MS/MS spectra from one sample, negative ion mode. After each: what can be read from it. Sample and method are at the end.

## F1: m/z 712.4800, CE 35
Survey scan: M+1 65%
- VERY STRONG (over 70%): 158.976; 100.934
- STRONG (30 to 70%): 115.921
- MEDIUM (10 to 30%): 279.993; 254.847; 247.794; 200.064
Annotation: No annotation. It comes off at 7.3 min.

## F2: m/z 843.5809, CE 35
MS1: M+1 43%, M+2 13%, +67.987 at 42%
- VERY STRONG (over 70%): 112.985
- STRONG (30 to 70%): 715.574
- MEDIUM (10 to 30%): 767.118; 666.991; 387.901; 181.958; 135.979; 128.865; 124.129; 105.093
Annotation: Composition C43H85N2NaO10P-; not identified further. Another ion of the same compound would help confirm this. (p = 0.94). It comes off at 7.5 min.
Peaks: m/z 105.093 C5H13O2- | m/z 112.985 C2H2NaO4- | m/z 135.979 C2H3NO4P-

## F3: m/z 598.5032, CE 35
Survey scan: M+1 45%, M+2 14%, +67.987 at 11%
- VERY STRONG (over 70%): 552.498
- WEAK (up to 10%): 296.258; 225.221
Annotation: Composition C35H68NO6-; not identified further. Class: Sphingolipids. (p = 1.00). It comes off at 7.4 min.
Peaks: m/z 225.221 C15H29O- | m/z 296.258 C18H34NO2- | m/z 552.498 C34H66NO4-

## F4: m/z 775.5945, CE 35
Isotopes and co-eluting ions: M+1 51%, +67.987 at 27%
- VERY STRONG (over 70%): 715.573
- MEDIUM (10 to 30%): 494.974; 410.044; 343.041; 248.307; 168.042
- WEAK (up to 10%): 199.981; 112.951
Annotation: sphingomyelin; SM 36:1;O2; C41H83N2O6P; [M+HCOO]-. It comes off at 7.6 min.
Peaks: m/z 168.042 C4H11NO4P- | m/z 715.573 C40H80N2O6P-

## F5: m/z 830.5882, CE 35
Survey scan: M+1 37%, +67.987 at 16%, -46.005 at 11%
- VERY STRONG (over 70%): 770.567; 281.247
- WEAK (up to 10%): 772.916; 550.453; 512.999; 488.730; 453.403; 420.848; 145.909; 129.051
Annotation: phosphatidylcholine; PC 18:1_18:1; C44H84NO8P; [M+HCOO]-. Chain lengths come from the fragments; sn-positions and double-bond positions are open. It comes off at 7.6 min.
Peaks: m/z 281.247 C18H33O2- | m/z 550.453 C30H65NO5P- | m/z 770.567 C43H81NO8P-

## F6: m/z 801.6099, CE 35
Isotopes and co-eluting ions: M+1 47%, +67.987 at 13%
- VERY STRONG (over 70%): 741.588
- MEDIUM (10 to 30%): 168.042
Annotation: Lipid: SM 38:2;O2 (C43H85N2O6P, [M+HCOO]-). It comes off at 7.6 min.
Peaks: m/z 168.042 C4H11NO4P- | m/z 741.588 C42H82N2O6P-

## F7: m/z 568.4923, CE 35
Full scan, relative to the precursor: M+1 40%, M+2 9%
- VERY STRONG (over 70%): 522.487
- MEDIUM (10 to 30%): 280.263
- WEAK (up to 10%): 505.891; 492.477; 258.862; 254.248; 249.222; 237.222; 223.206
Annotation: Composition C34H66NO5-; not identified further. Class: Sphingolipids. (p = 1.00). It comes off at 7.3 min.
Peaks: m/z 223.206 C15H27O- | m/z 237.222 C16H29O- | m/z 249.222 C17H29O- | m/z 254.248 C16H32NO- | m/z 280.263 C18H34NO- | m/z 492.477 C32H62NO2- | m/z 522.487 C33H64NO3-

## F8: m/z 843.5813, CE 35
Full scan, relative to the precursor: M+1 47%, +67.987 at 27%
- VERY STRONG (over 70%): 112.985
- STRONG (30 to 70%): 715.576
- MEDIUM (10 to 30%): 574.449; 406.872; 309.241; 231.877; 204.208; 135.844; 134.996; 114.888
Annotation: Composition C43H85N2NaO10P-; not identified further. Another ion of the same compound would help confirm this. (p = 0.91). It comes off at 7.4 min.
Peaks: m/z 112.985 C2H2NaO4-

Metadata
Species: Homo sapiens
Mass spectrometer: Obitrap ID-X Tribrid
Material: tibial bone
Decomposition stage: Skeletonised
Method: HILIC, negative ESI, metabolomics
Clinical group: deceased body donor
Time: 790 days post-mortem
Dataset: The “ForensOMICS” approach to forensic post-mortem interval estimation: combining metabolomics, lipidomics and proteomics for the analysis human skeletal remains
